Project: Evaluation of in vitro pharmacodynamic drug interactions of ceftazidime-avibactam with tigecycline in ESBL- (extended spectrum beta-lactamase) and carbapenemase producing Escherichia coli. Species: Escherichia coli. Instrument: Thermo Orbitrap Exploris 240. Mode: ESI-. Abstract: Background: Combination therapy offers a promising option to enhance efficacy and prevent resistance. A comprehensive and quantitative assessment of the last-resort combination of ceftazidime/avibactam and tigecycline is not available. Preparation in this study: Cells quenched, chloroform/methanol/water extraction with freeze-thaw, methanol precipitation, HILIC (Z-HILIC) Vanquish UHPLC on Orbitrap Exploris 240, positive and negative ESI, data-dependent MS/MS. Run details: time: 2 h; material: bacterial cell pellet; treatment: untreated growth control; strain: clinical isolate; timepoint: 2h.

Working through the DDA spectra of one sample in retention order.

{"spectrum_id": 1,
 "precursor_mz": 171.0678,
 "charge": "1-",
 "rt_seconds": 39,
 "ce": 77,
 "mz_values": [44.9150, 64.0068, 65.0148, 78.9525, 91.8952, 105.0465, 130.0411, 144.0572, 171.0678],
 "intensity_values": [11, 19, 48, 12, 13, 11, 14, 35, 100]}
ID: The ion is C9H7N4-. (p = 1.00).
Peak formulas, by exact mass: 64.0068 C3N2-• | 65.0148 C3HN2- | 105.0465 C6H5N2- loss of C3H2N2 | 130.0411 C7H4N3- loss of C2H3N | 144.0572 C8H6N3- loss of HCN | 171.0678 C9H7N4- (precursor)

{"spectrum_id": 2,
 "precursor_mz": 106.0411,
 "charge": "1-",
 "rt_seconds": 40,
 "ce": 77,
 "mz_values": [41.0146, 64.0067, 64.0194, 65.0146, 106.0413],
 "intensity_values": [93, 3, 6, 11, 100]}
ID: Ion C5H4N3-, likely [M-H]- of C5H5N3; structure open. (p = 0.90).
Chance of each structure for C5H5N3 [M-H]-: 5-ethynyl-1H-imidazol-2-amine, C#Cc1cnc(N)[nH]1 6% | CC(CC#N)=NC#N (in silico) 4% | not listed 90%
Peak formulas, by exact mass: 64.0194 C4H2N- loss of CH2N2 | 65.0146 C3HN2- loss of C2H3N | 106.0413 C5H4N3- (precursor)

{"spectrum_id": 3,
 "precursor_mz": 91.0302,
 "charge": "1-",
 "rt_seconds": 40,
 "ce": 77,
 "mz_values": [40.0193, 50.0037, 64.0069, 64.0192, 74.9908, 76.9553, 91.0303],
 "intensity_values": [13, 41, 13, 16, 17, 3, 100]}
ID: Ion C5H3N2-, likely [M-H]- of C5H4N2; structure open. (p = 0.96).
Chance of each structure for C5H4N2 [M-H]-: Pyrrole-2-carbonitrile, N#Cc1ccc[nH]1 8% | 1H-pyrrole-3-carbonitrile, N#Cc1cc[nH]c1 6% | not listed 86%
Peak formulas, by exact mass: 50.0037 C3N- loss of C2H3N | 64.0069 C3N2-• | 64.0192 C4H2N- loss of HCN | 91.0303 C5H3N2- (precursor)

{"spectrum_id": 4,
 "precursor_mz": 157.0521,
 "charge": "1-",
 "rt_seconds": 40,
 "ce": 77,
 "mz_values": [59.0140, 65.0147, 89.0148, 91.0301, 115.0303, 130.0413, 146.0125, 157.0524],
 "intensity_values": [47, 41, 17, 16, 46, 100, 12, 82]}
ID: Ion C8H5N4-, likely [M-H]- of C8H6N4; structure open. (p = 0.92).
Chance of each structure for C8H6N4 [M-H]-: [3-(cyanoamino)phenyl]cyanamide, N#CNc1cccc(NC#N)c1 3% | [2-(cyanoamino)phenyl]cyanamide, N#CNc1ccccc1NC#N 3% | quinoxaline-2,3-diimine, N=C1N=c2ccccc2=NC1=N 3% | [4-(cyanoamino)phenyl]cyanamide, N#CNc1ccc(NC#N)cc1 3% | not listed 88%
Peak formulas, by exact mass: 65.0147 C3HN2- loss of C5H4N2 | 91.0301 C5H3N2- loss of C3H2N2 | 130.0413 C7H4N3- loss of HCN | 157.0524 C8H5N4- (precursor)

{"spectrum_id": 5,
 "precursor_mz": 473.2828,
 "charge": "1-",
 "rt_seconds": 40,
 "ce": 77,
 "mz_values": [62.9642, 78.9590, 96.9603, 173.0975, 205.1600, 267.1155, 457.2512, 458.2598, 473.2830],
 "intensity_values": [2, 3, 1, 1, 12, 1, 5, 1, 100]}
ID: Ion C28H42O4P-, likely [M-H]- of C28H43O4P; structure open. Class: Organic phosphoric acids and derivatives. (p = 0.96).
Chance of each structure for C28H43O4P [M-H]-: bis(2,4-ditert-butylphenyl) hydrogen phosphate, CC(C)(C)c1ccc(OP(=O)(O)Oc2ccc(C(C)(C)C)cc2C(C)(C)C)c(C(C)(C)C)c1 46% | bis(3,5-ditert-butyl-4-hydroxyphenyl)phosphinic acid, CC(C)(C)c1cc(P(=O)(O)c2cc(C(C)(C)C)c(O)c(C(C)(C)C)c2)cc(C(C)(C)C)c1O 9% | CC(C)(C)CC(C)(C)c1ccc(OP(=O)(O)Oc2ccc(C(C)(C)CC(C)(C)C)cc2)cc1 6% | bis(3,5-ditert-butylphenyl) hydrogen phosphate, CC(C)(C)c1cc(OP(=O)(O)Oc2cc(C(C)(C)C)cc(C(C)(C)C)c2)cc(C(C)(C)C)c1 3% | not listed 36%
Peak formulas, by exact mass: 78.9590 O3P- | 173.0975 C12H13O- | 205.1600 C14H21O- | 267.1155 C14H20O3P- | 457.2512 C27H38O4P- loss of CH4 | 458.2598 C27H39O4P-• | 473.2830 C28H42O4P- (precursor)

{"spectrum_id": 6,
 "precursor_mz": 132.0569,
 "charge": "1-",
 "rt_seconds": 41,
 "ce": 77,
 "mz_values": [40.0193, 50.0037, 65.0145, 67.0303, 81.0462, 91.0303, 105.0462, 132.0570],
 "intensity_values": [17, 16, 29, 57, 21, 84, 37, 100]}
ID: The ion is C7H6N3-. (p = 1.00).
Peak formulas, by exact mass: 40.0193 C2H2N- loss of C5H4N2 | 50.0037 C3N- loss of C4H6N2 | 65.0145 C3HN2- loss of C4H5N | 67.0303 C3H3N2- loss of C4H3N | 91.0303 C5H3N2- loss of C2H3N | 105.0462 C6H5N2- loss of HCN | 132.0570 C7H6N3- (precursor)

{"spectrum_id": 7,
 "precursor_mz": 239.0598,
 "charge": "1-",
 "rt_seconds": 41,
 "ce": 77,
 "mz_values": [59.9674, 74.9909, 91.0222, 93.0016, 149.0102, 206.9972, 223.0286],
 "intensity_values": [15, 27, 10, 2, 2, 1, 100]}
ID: Best formula C8H16O6S as [M-H]-; not identified further.
Peak formulas, by exact mass: 74.9909 C2H3OS- | 91.0222 C3H7OS- | 223.0286 C7H11O6S- loss of CH4

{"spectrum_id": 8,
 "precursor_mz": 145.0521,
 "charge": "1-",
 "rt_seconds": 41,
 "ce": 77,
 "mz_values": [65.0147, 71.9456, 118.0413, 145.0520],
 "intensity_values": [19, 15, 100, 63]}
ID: Ion C7H5N4-, likely [M-H]- of C7H6N4; structure open. (p = 0.99).
Peak formulas, by exact mass: 65.0147 C3HN2- loss of C4H4N2 | 118.0413 C6H4N3- loss of HCN | 145.0520 C7H5N4- (precursor)

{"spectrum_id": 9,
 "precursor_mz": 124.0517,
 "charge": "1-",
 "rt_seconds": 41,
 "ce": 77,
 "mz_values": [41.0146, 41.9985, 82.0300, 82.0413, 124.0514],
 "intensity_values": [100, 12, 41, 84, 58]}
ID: The ion is C5H6N3O-. (p = 1.00).
Peak formulas, by exact mass: 41.9985 CNO- loss of C4H6N2 | 82.0300 C4H4NO- loss of CH2N2 | 82.0413 C3H4N3- loss of C2H2O | 124.0514 C5H6N3O- (precursor)

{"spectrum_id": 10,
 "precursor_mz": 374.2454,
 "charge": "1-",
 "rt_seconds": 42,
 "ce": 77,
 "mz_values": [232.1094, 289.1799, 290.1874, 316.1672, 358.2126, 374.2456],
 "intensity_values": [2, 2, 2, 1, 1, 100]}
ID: The ion is C21H32N3O3-. Class: Benzene and substituted derivatives. (p = 0.90).
Peak formulas, by exact mass: 232.1094 C12H14N3O2- | 289.1799 C16H23N3O2-• | 290.1874 C16H24N3O2- loss of C5H8O | 316.1672 C17H22N3O3- loss of C4H10 | 358.2126 C20H28N3O3- loss of CH4 | 374.2456 C21H32N3O3- (precursor)

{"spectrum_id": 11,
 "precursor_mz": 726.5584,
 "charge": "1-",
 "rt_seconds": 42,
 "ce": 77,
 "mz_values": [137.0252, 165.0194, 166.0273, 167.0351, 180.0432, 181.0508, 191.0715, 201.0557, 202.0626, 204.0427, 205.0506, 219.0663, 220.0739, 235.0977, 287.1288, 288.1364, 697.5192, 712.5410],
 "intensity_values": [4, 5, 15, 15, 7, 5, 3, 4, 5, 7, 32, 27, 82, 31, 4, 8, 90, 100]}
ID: No confident match or formula.

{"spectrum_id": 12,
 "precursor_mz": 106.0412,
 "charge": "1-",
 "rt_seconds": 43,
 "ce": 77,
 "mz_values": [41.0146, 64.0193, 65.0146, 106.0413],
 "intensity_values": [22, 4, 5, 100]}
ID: Ion C5H4N3-, likely [M-H]- of C5H5N3; structure open. (p = 0.90).
Chance of each structure for C5H5N3 [M-H]-: 5-ethynyl-1H-imidazol-2-amine, C#Cc1cnc(N)[nH]1 11% | CC(CC#N)=NC#N (in silico) 4% | not listed 85%
Peak formulas, by exact mass: 64.0193 C4H2N- loss of CH2N2 | 65.0146 C3HN2- loss of C2H3N | 106.0413 C5H4N3- (precursor)

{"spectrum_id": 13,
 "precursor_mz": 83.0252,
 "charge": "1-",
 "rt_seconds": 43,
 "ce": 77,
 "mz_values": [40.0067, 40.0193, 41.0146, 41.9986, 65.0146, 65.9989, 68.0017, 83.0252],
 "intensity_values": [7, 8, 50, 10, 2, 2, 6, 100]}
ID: Ion C3H3N2O-, likely [M-H]- of C3H4N2O; structure open. (p = 0.98).
Chance of each structure for C3H4N2O [M-H]-: N-cyanoacetamide, CC(=O)NC#N 25% | not listed 75%
Peak formulas, by exact mass: 40.0193 C2H2N- loss of HNCO | 41.9986 CNO- loss of C2H3N | 68.0017 C2N2O-• | 83.0252 C3H3N2O- (precursor)

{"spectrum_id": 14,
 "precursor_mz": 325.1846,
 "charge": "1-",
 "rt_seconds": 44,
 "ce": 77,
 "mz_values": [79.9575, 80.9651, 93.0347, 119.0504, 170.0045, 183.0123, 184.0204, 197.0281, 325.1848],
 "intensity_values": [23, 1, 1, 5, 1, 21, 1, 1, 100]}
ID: Ion C18H29O3S-, likely [M-H]- of C18H30O3S; structure open. (p = 0.99).
Chance of each structure for C18H30O3S [M-H]-: 4-dodecan-3-ylbenzenesulfonic acid, CCCCCCCCCC(CC)c1ccc(S(=O)(=O)O)cc1 14% | 2-dodecan-3-ylbenzenesulfonic acid, CCCCCCCCCC(CC)c1ccccc1S(=O)(=O)O 5% | 4-dodecan-2-ylbenzenesulfonic acid, CCCCCCCCCCC(C)c1ccc(S(=O)(=O)O)cc1 5% | not listed 76%
Peak formulas, by exact mass: 93.0347 C6H5O- | 119.0504 C8H7O- | 183.0123 C8H7O3S- | 325.1848 C18H29O3S- (precursor)

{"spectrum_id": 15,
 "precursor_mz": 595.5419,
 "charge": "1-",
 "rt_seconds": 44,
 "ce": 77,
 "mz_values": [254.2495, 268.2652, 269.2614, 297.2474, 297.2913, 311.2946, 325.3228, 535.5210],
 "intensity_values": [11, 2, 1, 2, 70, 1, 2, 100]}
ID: The ion is C36H71N2O4-. Class: Fatty Acyls. (p = 1.00).
Peak formulas, by exact mass: 254.2495 C16H32NO- | 297.2913 C18H37N2O- | 535.5210 C34H67N2O2- loss of C2H4O2

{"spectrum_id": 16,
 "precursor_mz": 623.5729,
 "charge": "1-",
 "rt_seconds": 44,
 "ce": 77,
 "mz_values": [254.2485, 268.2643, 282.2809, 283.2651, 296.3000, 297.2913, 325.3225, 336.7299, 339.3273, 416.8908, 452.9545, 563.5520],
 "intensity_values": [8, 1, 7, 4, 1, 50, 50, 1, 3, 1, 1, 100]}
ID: The ion is C38H75N2O4-. (p = 0.99).
Peak formulas, by exact mass: 254.2485 C16H32NO- | 282.2809 C18H36NO- | 297.2913 C18H37N2O- | 325.3225 C20H41N2O- | 563.5520 C36H71N2O2- loss of C2H4O2

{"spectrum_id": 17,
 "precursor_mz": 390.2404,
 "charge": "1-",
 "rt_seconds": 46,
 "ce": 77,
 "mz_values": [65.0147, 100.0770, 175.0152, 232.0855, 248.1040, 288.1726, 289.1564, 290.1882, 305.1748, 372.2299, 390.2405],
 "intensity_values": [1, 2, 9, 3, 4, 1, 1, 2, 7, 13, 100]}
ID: Ion C21H32N3O4-, likely [M-H]- of C21H33N3O4; structure open. (p = 0.91).
Chance of each structure for C21H33N3O4 [M-H]-: CC(C)(C)C(=O)Nc1cc(NC(=O)C(C)(C)C)c(O)c(NC(=O)C(C)(C)C)c1 (in silico) 14% | CC(C)(C)NC(=O)c1cc(NC(=O)C(C)(C)C)c(O)c(NC(=O)C(C)(C)C)c1 6% | CC(C)(C)NC(=O)c1cc(NC(=O)C(C)(C)C)cc(NC(=O)C(C)(C)C)c1O 3% | not listed 77%
Peak formulas, by exact mass: 65.0147 C3HN2- | 100.0770 C5H10NO- | 232.0855 C12H12N2O3-• | 248.1040 C12H14N3O3- | 288.1726 C16H22N3O2- | 289.1564 C16H21N2O3- | 290.1882 C16H24N3O2- | 305.1748 C16H23N3O3-• | 372.2299 C21H30N3O3- loss of H2O | 390.2405 C21H32N3O4- (precursor)

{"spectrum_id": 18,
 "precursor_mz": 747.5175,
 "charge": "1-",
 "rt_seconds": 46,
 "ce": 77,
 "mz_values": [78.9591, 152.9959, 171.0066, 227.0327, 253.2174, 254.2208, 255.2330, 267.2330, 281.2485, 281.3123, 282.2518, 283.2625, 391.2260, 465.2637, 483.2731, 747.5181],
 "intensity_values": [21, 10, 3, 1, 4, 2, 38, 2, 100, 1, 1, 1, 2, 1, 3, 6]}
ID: Fragments are those of a phosphatidylglycerol (or its isomer BMP). Mass fits PG 16:0_18:1, C40H77O10P, as [M-H]-. Double-bond positions are not determined.
Peak formulas, by exact mass: 78.9591 O3P- | 152.9959 C3H6O5P- | 255.2330 C16H31O2- | 281.2485 C18H33O2- | 747.5181 C40H76O10P- (precursor)

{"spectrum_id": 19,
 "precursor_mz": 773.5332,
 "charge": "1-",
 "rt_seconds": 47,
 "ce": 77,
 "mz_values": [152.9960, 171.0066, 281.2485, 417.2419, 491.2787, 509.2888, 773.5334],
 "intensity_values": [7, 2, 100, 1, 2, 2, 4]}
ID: PG 18:1_18:1, C42H79O10P, [M-H]-; phosphatidylglycerol (or its isomer BMP) by its class-specific fragments.
Peak formulas, by exact mass: 152.9960 C3H6O5P- | 281.2485 C18H33O2- | 773.5334 C42H78O10P- (precursor)

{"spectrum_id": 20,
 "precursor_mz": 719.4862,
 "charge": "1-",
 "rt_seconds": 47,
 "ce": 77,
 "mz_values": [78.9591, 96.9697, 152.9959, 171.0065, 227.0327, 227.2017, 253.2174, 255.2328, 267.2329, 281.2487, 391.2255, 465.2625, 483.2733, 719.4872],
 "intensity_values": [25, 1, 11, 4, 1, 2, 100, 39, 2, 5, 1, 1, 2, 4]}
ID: PG 16:0_16:1, C38H73O10P, [M-H]-; phosphatidylglycerol (or its isomer BMP) by its class-specific fragments.
Peak formulas, by exact mass: 78.9591 O3P- | 152.9959 C3H6O5P- | 253.2174 C16H29O2- | 255.2328 C16H31O2- | 281.2487 C18H33O2- | 719.4872 C38H72O10P- (precursor)

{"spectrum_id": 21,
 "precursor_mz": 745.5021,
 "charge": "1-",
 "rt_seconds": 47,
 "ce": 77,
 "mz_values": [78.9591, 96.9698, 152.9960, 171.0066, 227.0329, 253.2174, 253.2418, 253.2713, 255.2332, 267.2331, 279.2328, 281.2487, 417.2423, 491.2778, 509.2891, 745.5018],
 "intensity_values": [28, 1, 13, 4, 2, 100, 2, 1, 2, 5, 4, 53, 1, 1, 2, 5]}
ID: Lipid: PG 16:1_18:1 (C40H75O10P, [M-H]-).
Peak formulas, by exact mass: 78.9591 O3P- | 152.9960 C3H6O5P- | 253.2174 C16H29O2- | 267.2331 C17H31O2- | 279.2328 C18H31O2- | 281.2487 C18H33O2- | 745.5018 C40H74O10P- (precursor)

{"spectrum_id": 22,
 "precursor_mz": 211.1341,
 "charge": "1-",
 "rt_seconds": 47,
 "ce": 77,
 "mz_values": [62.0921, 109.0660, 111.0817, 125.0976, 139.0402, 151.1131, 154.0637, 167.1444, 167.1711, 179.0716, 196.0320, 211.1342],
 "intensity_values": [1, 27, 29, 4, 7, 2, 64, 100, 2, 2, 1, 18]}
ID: Ion C12H19O3-, likely [M-H]- of C12H20O3; structure open. (p = 0.99).
Chance of each structure for C12H20O3 [M-H]-: 2-tert-butyl-5,5-dimethyl-4-oxohex-2-enoic acid, CC(C)(C)C(=O)C=C(C(=O)O)C(C)(C)C 6% | 3,3-bis(2-methylpropyl)oxolane-2,5-dione, CC(C)CC1(CC(C)C)CC(=O)OC1=O 6% | 3,5-ditert-butyl-5-hydroxyfuran-2-one, CC(C)(C)C1=CC(O)(C(C)(C)C)OC1=O 6% | 3,4-ditert-butyloxolane-2,5-dione, CC(C)(C)C1C(=O)OC(=O)C1C(C)(C)C 3% | not listed 79%
Peak formulas, by exact mass: 109.0660 C7H9O- | 111.0817 C7H11O- | 125.0976 C8H13O- loss of C4H6O2 | 139.0402 C7H7O3- loss of C5H12 | 154.0637 C8H10O3-• | 167.1444 C11H19O- loss of CO2 | 211.1342 C12H19O3- (precursor)

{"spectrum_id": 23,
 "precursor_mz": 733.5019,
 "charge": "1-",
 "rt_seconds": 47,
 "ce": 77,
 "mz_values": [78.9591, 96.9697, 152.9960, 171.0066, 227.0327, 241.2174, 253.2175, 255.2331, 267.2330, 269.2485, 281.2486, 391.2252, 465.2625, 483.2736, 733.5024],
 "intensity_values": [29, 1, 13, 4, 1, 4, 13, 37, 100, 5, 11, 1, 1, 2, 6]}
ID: Lipid: PG 16:0_17:1 (C39H75O10P, [M-H]-).
Peak formulas, by exact mass: 78.9591 O3P- | 152.9960 C3H6O5P- | 171.0066 C3H8O6P- | 241.2174 C15H29O2- | 253.2175 C16H29O2- | 255.2331 C16H31O2- | 267.2330 C17H31O2- | 269.2485 C17H33O2- | 281.2486 C18H33O2- | 733.5024 C39H74O10P- (precursor)

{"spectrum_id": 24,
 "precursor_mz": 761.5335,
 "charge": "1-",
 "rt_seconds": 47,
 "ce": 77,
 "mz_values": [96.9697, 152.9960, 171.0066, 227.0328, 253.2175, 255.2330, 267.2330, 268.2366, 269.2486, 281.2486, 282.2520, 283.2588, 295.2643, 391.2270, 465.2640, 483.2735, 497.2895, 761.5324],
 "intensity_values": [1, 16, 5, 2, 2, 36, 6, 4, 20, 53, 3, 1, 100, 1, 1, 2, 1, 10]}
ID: Fragments are those of a phosphatidylglycerol (or its isomer BMP). Mass fits PG 35:1, C41H79O10P, as [M-H]-. Only the total of carbons and double bonds is known.
Peak formulas, by exact mass: 152.9960 C3H6O5P- | 171.0066 C3H8O6P- | 255.2330 C16H31O2- | 267.2330 C17H31O2- | 269.2486 C17H33O2- | 281.2486 C18H33O2- | 295.2643 C19H35O2- | 761.5324 C41H78O10P- (precursor)

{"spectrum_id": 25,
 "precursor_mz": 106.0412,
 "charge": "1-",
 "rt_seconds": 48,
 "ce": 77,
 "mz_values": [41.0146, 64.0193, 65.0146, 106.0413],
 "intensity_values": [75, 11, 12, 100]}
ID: Ion C5H4N3-, likely [M-H]- of C5H5N3; structure open. (p = 0.90).
Chance of each structure for C5H5N3 [M-H]-: 5-ethynyl-1H-imidazol-2-amine, C#Cc1cnc(N)[nH]1 11% | CC(CC#N)=NC#N (in silico) 4% | not listed 85%
Peak formulas, by exact mass: 64.0193 C4H2N- loss of CH2N2 | 65.0146 C3HN2- loss of C2H3N | 106.0413 C5H4N3- (precursor)

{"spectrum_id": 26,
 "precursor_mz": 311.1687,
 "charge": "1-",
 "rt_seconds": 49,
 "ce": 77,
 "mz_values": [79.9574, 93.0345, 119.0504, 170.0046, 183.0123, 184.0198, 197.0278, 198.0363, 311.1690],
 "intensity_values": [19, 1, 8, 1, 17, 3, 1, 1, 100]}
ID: Ion C17H27O3S-, likely [M-H]- of C17H28O3S; structure open. Class: Benzene and substituted derivatives. (p = 1.00).
Chance of each structure for C17H28O3S [M-H]-: 4-undecan-3-ylbenzenesulfonic acid, CCCCCCCCC(CC)c1ccc(S(=O)(=O)O)cc1 14% | 4-undecan-2-ylbenzenesulfonic acid, CCCCCCCCCC(C)c1ccc(S(=O)(=O)O)cc1 8% | not listed 78%
Peak formulas, by exact mass: 93.0345 C6H5O- | 119.0504 C8H7O- | 183.0123 C8H7O3S- | 184.0198 C8H8O3S-• | 311.1690 C17H27O3S- (precursor)

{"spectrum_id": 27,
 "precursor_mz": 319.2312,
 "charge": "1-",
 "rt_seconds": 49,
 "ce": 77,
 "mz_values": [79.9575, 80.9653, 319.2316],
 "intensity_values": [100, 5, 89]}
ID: Ion C17H35O3S-, likely [M-H]- of C17H36O3S; structure open. (p = 0.97).
Chance of each structure for C17H36O3S [M-H]-: heptadecane-1-sulfonic acid, CCCCCCCCCCCCCCCCCS(=O)(=O)O 10% | not listed 90%
Peak formulas, by exact mass: 80.9653 HO3S- | 319.2316 C17H35O3S- (precursor)

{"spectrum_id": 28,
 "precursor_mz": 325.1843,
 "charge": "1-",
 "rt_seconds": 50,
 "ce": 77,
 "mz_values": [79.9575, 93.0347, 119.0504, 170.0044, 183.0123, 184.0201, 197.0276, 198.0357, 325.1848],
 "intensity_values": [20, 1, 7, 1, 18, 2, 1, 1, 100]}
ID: Ion C18H29O3S-, likely [M-H]- of C18H30O3S; structure open. Class: Benzene and substituted derivatives. (p = 0.99).
Chance of each structure for C18H30O3S [M-H]-: 4-dodecan-3-ylbenzenesulfonic acid, CCCCCCCCCC(CC)c1ccc(S(=O)(=O)O)cc1 14% | 2-dodecan-3-ylbenzenesulfonic acid, CCCCCCCCCC(CC)c1ccccc1S(=O)(=O)O 5% | 4-dodecan-2-ylbenzenesulfonic acid, CCCCCCCCCCC(C)c1ccc(S(=O)(=O)O)cc1 5% | not listed 76%
Peak formulas, by exact mass: 93.0347 C6H5O- | 119.0504 C8H7O- | 183.0123 C8H7O3S- | 184.0201 C8H8O3S-• | 197.0276 C9H9O3S- | 325.1848 C18H29O3S- (precursor)

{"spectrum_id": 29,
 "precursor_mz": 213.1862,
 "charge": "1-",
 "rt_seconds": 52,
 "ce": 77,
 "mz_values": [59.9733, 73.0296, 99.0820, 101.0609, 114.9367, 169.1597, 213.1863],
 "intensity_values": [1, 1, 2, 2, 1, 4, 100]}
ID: Ion C13H25O2-, likely [M-H]- of C13H26O2; structure open. Class: Fatty Acyls. (p = 0.95).
Peak formulas, by exact mass: 73.0296 C3H5O2- | 99.0820 C6H11O- | 101.0609 C5H9O2- | 169.1597 C11H21O- loss of C2H4O | 213.1863 C13H25O2- (precursor)
